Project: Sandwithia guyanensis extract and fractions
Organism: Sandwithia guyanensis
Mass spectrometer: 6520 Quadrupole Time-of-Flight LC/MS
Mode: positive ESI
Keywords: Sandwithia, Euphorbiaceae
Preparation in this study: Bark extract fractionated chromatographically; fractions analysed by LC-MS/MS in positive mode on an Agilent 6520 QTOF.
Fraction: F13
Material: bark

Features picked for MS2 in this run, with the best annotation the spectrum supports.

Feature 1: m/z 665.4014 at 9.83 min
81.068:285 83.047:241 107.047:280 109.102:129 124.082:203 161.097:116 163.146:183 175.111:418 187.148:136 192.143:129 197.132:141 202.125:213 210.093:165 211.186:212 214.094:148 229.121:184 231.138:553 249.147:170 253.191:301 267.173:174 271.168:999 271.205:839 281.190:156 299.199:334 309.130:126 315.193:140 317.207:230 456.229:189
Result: No confident match or formula.

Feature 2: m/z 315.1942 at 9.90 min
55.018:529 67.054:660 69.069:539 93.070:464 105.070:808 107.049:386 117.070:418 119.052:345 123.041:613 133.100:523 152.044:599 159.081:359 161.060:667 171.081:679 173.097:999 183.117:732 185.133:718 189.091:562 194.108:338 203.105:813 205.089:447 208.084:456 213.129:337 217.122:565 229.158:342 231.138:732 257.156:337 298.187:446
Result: Composition C20H27O3+; not identified further. (p = 0.99).
Peaks: 231.138 C15H19O2+ | 229.158 C16H21O+ | 217.122 C14H17O2+ | 194.108 C15H14+• | 189.091 C12H13O2+ | 185.133 C14H17+ | 183.117 C14H15+ | 173.097 C12H13O+ | 171.081 C12H11O+ | 161.060 C10H9O2+ | 159.081 C11H11O+ | 117.070 C9H9+ | 107.049 C7H7O+ | 105.070 C8H9+ | 93.070 C7H9+ | 67.054 C5H7+ | 55.018 C3H3O+
Chance of each structure for C20H26O3 [M+H]+: Estradiol acetate, CC(=O)Oc1ccc2c(c1)CCC1C2CCC2(C)C(O)CCC12, p=0.23 | 6-OxiraneBoldenone(MixtureofDiastereomers), CC12C=CC(=O)C=C1C1(CO1)CC1C2CCC2(C)C(O)CCC12, p=0.07 | other, p=0.70

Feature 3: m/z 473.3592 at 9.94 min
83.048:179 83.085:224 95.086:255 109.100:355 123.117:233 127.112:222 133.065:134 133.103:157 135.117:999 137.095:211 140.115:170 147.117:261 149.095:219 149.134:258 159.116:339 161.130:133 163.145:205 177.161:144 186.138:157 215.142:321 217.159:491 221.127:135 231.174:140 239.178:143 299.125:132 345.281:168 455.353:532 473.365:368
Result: Composition C30H49O4+; not identified further. (p = 0.97).
Peaks: 473.365 precursor | 455.353 C30H47O3+ | 231.174 C16H23O+ | 217.159 C15H21O+ | 215.142 C15H19O+ | 159.116 C12H15+ | 149.095 C10H13O+ | 147.117 C11H15+ | 135.117 C10H15+ | 133.065 C9H9O+ | 127.112 C8H15O+ | 123.117 C9H15+ | 109.100 C8H13+ | 95.086 C7H11+ | 83.085 C6H11+ | 83.048 C5H7O+

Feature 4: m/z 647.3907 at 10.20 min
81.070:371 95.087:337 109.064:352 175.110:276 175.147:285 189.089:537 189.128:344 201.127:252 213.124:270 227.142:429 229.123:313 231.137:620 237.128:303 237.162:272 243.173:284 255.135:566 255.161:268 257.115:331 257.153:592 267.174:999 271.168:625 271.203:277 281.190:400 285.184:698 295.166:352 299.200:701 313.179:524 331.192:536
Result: Not annotated.

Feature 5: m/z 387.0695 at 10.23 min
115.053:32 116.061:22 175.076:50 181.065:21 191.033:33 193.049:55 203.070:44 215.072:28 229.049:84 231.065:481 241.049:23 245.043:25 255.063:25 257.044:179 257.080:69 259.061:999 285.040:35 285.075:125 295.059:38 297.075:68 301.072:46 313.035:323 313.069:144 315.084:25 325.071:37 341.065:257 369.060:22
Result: Level 3: C19H14O9 | [M+H]+ | Stictic acid or isomer | OC1OC(=O)c2c(O)c(C)c3c(c21)Oc1c(C=O)c(OC)cc(C)c1C(=O)O3. (Organooxygen compounds).
Peaks: 369.060 C19H13O8+ | 341.065 C18H13O7+ | 325.071 C18H13O6+ | 313.035 C16H9O7+ | 285.075 C16H13O5+ | 285.040 C15H9O6+ | 259.061 C14H11O5+ | 257.080 C15H13O4+ | 257.044 C14H9O5+ | 231.065 C13H11O4+ | 229.049 C13H9O4+ | 203.070 C12H11O3+ | 193.049 C10H9O4+ | 175.076 C11H11O2+ | 115.053 C9H7+

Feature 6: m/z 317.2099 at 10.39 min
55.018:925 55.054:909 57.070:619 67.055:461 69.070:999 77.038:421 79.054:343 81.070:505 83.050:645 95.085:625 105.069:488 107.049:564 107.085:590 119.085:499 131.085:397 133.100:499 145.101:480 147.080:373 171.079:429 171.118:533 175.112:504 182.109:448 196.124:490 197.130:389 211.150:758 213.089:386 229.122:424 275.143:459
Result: Ion C20H29O3+, likely [M+H]+ of C20H28O3; structure open. (p = 0.94).
Peaks: 229.122 C15H17O2+ | 196.124 C15H16+• | 182.109 C14H14+• | 175.112 C12H15O+ | 171.118 C13H15+ | 147.080 C10H11O+ | 145.101 C11H13+ | 133.100 C10H13+ | 131.085 C10H11+ | 119.085 C9H11+ | 107.085 C8H11+ | 107.049 C7H7O+ | 95.085 C7H11+ | 83.050 C5H7O+ | 81.070 C6H9+ | 79.054 C6H7+ | 77.038 C6H5+ | 69.070 C5H9+ | 67.055 C5H7+ | 57.070 C4H9+ | 55.054 C4H7+ | 55.018 C3H3O+
Chance of each structure for C20H28O3 [M+H]+: CC(C)c1cc(C=O)c(C2(C)CCCC(C)(C)C2C=O)cc1O, p=0.04 | 6-Hydroxysugiol, CC(C)c1cc2c(cc1O)C1(C)CCCC(C)(C)C1C(O)C2=O, p=0.04 | 20-deoxocarnosol, CC(C)c1cc2c(c(O)c1O)C13CCCC(C)(C)C1CC2OC3, p=0.04 | CC(C)c1cc2c(cc1OO)C1(C)CCCC(C)(C)C1C(=O)C2, p=0.04 | Taxodone, CC(C)C1=CC2=CC(O)C3C(C)(C)CCCC3(C)C2=C(O)C1=O, p=0.03 | other, p=0.81

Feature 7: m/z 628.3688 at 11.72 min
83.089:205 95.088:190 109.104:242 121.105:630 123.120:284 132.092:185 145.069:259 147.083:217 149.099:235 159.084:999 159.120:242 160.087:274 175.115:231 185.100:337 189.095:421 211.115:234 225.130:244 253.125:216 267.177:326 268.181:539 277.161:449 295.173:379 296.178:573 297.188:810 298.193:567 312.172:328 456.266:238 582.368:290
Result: No annotation.

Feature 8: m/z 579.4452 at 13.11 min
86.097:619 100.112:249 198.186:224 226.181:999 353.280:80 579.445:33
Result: Unknown.

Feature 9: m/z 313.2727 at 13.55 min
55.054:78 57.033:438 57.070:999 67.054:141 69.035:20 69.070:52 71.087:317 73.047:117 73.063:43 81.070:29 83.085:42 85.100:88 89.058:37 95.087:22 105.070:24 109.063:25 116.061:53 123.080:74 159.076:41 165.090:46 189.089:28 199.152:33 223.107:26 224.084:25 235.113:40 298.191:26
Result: Composition C19H37O3+; not identified further. (p = 1.00).
Peaks: 123.080 C8H11O+ | 83.085 C6H11+ | 69.070 C5H9+ | 67.054 C5H7+ | 57.070 C4H9+ | 57.033 C3H5O+ | 55.054 C4H7+

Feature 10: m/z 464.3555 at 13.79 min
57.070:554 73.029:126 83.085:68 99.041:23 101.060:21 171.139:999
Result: C24H46O7, seen as [M+NH4]+; assigned to Tetraethylene glycol di(2-ethylhexanoate), CCCCC(CC)C(=O)OCCOCCOCCOCCOC(=O)C(CC)CCCC. Class: Fatty Acyls. (p = 0.91).
Peaks: 171.139 C10H19O2+ | 83.085 C6H11+ | 73.029 C3H5O2+ | 57.070 C4H9+
Chance of each structure for C24H46O7 [M+NH4]+: Tetraethylene glycol di(2-ethylhexanoate), CCCCC(CC)C(=O)OCCOCCOCCOCCOC(=O)C(CC)CCCC, p=0.91 | other, p=0.09

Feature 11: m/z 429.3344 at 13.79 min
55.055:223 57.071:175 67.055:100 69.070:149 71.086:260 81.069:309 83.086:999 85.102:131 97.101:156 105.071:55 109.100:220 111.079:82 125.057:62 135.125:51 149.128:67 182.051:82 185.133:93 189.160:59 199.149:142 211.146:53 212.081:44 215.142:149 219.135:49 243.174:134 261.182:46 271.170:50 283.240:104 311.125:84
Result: Composition C28H45O3+; not identified further. (p = 0.99).
Peaks: 271.170 C18H23O2+ | 243.174 C17H23O+ | 199.149 C15H19+ | 185.133 C14H17+ | 109.100 C8H13+ | 105.071 C8H9+ | 97.101 C7H13+ | 83.086 C6H11+ | 81.069 C6H9+ | 71.086 C5H11+ | 69.070 C5H9+ | 67.055 C5H7+ | 57.071 C4H9+ | 55.055 C4H7+

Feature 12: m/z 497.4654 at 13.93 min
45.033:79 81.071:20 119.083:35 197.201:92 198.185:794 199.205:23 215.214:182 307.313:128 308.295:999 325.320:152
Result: Ion C30H61N2O3+, likely [M+H]+ of C30H60N2O3; structure open. Class: Fatty Acyls. (p = 0.97).
Peaks: 325.320 C20H41N2O+ | 308.295 C20H38NO+ | 198.185 C12H24NO+ | 197.201 C12H25N2+ | 45.033 C2H5O+
Chance of each structure for C30H60N2O3 [M+H]+: N-[2-(decanoylamino)ethyl]-12-hydroxyoctadecanamide, CCCCCCCCCC(=O)NCCNC(=O)CCCCCCCCCCC(O)CCCCCC, p=0.48 | other, p=0.52

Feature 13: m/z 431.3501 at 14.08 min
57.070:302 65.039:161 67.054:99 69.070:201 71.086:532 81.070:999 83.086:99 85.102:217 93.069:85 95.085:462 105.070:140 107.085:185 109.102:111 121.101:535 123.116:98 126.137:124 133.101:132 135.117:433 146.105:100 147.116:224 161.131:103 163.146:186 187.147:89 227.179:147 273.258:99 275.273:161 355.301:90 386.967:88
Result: Composition C28H47O3+; not identified further. (p = 1.00).
Peaks: 355.301 C25H39O+ | 275.273 C20H35+ | 273.258 C20H33+ | 227.179 C17H23+ | 147.116 C11H15+ | 135.117 C10H15+ | 133.101 C10H13+ | 123.116 C9H15+ | 121.101 C9H13+ | 109.102 C8H13+ | 107.085 C8H11+ | 105.070 C8H9+ | 95.085 C7H11+ | 93.069 C7H9+ | 83.086 C6H11+ | 81.070 C6H9+ | 71.086 C5H11+ | 69.070 C5H9+ | 67.054 C5H7+ | 65.039 C5H5+ | 57.070 C4H9+

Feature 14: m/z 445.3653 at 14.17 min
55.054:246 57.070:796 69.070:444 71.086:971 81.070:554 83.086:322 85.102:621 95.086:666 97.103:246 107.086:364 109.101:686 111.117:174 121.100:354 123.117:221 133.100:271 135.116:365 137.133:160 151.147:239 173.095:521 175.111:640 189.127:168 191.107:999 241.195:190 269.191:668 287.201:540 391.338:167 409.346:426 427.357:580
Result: Ion C29H49O3+, likely [M+H]+ of C29H48O3; structure open. Class: Steroids and steroid derivatives. (p = 0.92).
Peaks: 427.357 C29H47O2+ | 409.346 C29H45O+ | 287.201 C19H27O2+ | 241.195 C18H25+ | 191.107 C12H15O2+ | 189.127 C13H17O+ | 175.111 C12H15O+ | 173.095 C12H13O+ | 151.147 C11H19+ | 137.133 C10H17+ | 135.116 C10H15+ | 123.117 C9H15+ | 111.117 C8H15+ | 109.101 C8H13+ | 107.086 C8H11+ | 95.086 C7H11+ | 83.086 C6H11+ | 81.070 C6H9+ | 71.086 C5H11+ | 69.070 C5H9+ | 57.070 C4H9+ | 55.054 C4H7+

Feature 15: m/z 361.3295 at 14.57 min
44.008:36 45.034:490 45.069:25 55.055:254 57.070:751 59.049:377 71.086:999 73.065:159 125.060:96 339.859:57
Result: Ion C21H45O4+; neutral C21H44O4, RDBE 0; structure open.
Peaks: 73.065 C4H9O+ | 71.086 C5H11+ | 59.049 C3H7O+ | 57.070 C4H9+ | 55.055 C4H7+ | 45.034 C2H5O+

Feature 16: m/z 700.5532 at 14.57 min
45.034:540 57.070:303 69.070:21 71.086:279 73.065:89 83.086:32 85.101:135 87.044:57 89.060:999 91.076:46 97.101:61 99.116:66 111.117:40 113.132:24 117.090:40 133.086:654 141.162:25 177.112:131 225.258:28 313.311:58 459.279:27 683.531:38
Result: Ion C36H78NO11+, likely [M+NH4]+ of C36H74O11; structure open. Class: Organooxygen compounds. (p = 0.92).
Peaks: 313.311 C20H41O2+ | 177.112 C8H17O4+ | 133.086 C6H13O3+ | 111.117 C8H15+ | 99.116 C7H15+ | 97.101 C7H13+ | 91.076 C4H11O2+ | 89.060 C4H9O2+ | 87.044 C4H7O2+ | 85.101 C6H13+ | 73.065 C4H9O+ | 71.086 C5H11+ | 57.070 C4H9+ | 45.034 C2H5O+
Chance of each structure for C36H74O11 [M+NH4]+: CCCCCCCCCCCCCCCCOCCOCCOCCOCCOCCOCCOCCOCCOCCOCCO, p=0.50 | other, p=0.50

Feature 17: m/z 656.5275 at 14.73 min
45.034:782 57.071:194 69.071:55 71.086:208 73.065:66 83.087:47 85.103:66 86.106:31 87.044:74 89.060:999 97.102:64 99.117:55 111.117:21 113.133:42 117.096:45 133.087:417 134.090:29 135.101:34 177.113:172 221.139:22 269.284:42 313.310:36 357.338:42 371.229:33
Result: Ion C34H74NO10+, likely [M+NH4]+ of C34H70O10; structure open. Class: Organooxygen compounds. (p = 0.95).
Peaks: 357.338 C22H45O3+ | 269.284 C18H37O+ | 113.133 C8H17+ | 99.117 C7H15+ | 97.102 C7H13+ | 87.044 C4H7O2+ | 73.065 C4H9O+ | 71.086 C5H11+ | 69.071 C5H9+ | 57.071 C4H9+ | 45.034 C2H5O+
Chance of each structure for C34H70O10 [M+NH4]+: CCCCCCCCCCCCCCCCOCCOCCOCCOCCOCCOCCOCCOCCOCCO, p=0.46 | other, p=0.54

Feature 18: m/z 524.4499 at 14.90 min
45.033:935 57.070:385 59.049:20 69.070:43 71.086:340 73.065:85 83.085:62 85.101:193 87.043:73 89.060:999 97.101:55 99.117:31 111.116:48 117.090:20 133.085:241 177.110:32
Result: Ion C28H62NO7+, likely [M+NH4]+ of C28H58O7; structure open. (p = 0.91).
Peaks: 111.116 C8H15+ | 97.101 C7H13+ | 87.043 C4H7O2+ | 85.101 C6H13+ | 83.085 C6H11+ | 73.065 C4H9O+ | 71.086 C5H11+ | 69.070 C5H9+ | 57.070 C4H9+ | 45.033 C2H5O+
Chance of each structure for C28H58O7 [M+NH4]+: CCCCCCCCCCCCCCCCOCCOCCOCCOCCOCCOCCO, p=0.47 | other, p=0.53

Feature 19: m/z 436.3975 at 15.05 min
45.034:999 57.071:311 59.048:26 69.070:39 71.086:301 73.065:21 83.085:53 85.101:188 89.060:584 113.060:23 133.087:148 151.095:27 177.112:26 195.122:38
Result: Ion C24H54NO5+, likely [M+NH4]+ of C24H50O5; structure open. Class: Organooxygen compounds. (p = 0.95).
Peaks: 85.101 C6H13+ | 83.085 C6H11+ | 71.086 C5H11+ | 57.071 C4H9+ | 45.034 C2H5O+
Chance of each structure for C24H50O5 [M+NH4]+: 2-[2-[2-(2-hexadecoxyethoxy)ethoxy]ethoxy]ethanol, CCCCCCCCCCCCCCCCOCCOCCOCCOCCO, p=0.50 | other, p=0.50

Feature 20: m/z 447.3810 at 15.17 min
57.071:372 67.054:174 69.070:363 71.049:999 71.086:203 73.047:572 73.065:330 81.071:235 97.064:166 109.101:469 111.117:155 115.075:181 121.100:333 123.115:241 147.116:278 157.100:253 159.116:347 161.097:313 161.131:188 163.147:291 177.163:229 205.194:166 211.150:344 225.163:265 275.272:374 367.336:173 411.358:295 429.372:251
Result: Composition C29H51O3+; not identified further. Class: Steroids and steroid derivatives. (p = 0.98).
Peaks: 429.372 C29H49O2+ | 367.336 C27H43+ | 275.272 C20H35+ | 177.163 C13H21+ | 161.097 C11H13O+ | 159.116 C12H15+ | 147.116 C11H15+ | 115.075 C6H11O2+ | 111.117 C8H15+ | 109.101 C8H13+ | 81.071 C6H9+ | 73.065 C4H9O+ | 71.086 C5H11+ | 71.049 C4H7O+ | 69.070 C5H9+ | 67.054 C5H7+ | 57.071 C4H9+

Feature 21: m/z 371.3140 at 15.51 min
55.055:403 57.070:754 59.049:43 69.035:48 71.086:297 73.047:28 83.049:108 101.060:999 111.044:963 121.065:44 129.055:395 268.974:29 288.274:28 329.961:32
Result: Ion C22H43O4+, likely [M+H]+ of C22H42O4; structure open. Class: Fatty Acyls. (p = 0.96).
Peaks: 129.055 C6H9O3+ | 121.065 C8H9O+ | 111.044 C6H7O2+ | 101.060 C5H9O2+ | 83.049 C5H7O+ | 71.086 C5H11+ | 59.049 C3H7O+ | 57.070 C4H9+ | 55.055 C4H7+
Chance of each structure for C22H42O4 [M+H]+: Di(2-ethylhexyl) adipate, CCCCC(CC)COC(=O)CCCCC(=O)OCC(CC)CCCC, p=0.30 | Dioctyl adipate, CCCCCCCCOC(=O)CCCCC(=O)OCCCCCCCC, p=0.30 | bis(6-methylheptyl) hexanedioate, CC(C)CCCCCOC(=O)CCCCC(=O)OCCCCCC(C)C, p=0.03 | other, p=0.37

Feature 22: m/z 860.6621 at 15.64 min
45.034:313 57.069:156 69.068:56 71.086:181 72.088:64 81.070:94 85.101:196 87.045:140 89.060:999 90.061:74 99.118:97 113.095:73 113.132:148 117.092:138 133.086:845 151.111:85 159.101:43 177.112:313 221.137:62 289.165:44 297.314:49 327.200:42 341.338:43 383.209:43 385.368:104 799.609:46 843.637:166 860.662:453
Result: Ion C44H94NO14+, likely [M+NH4]+ of C44H90O14; structure open. Class: Organooxygen compounds. (p = 0.96).
Peaks: 860.662 precursor | 843.637 C44H91O14+ | 385.368 C24H49O3+ | 297.314 C20H41O+ | 289.165 C14H25O6+ | 221.137 C10H21O5+ | 177.112 C8H17O4+ | 159.101 C8H15O3+ | 151.111 C10H15O+ | 133.086 C6H13O3+ | 117.092 C6H13O2+ | 113.132 C8H17+ | 99.118 C7H15+ | 89.060 C4H9O2+ | 87.045 C4H7O2+ | 85.101 C6H13+ | 81.070 C6H9+ | 71.086 C5H11+ | 57.069 C4H9+ | 45.034 C2H5O+
Chance of each structure for C44H90O14 [M+NH4]+: CCCCCCCCCCCCCCCCCCOCCOCCOCCOCCOCCOCCOCCOCCOCCOCCOCCOCCOCCO, p=0.11 | other, p=0.89
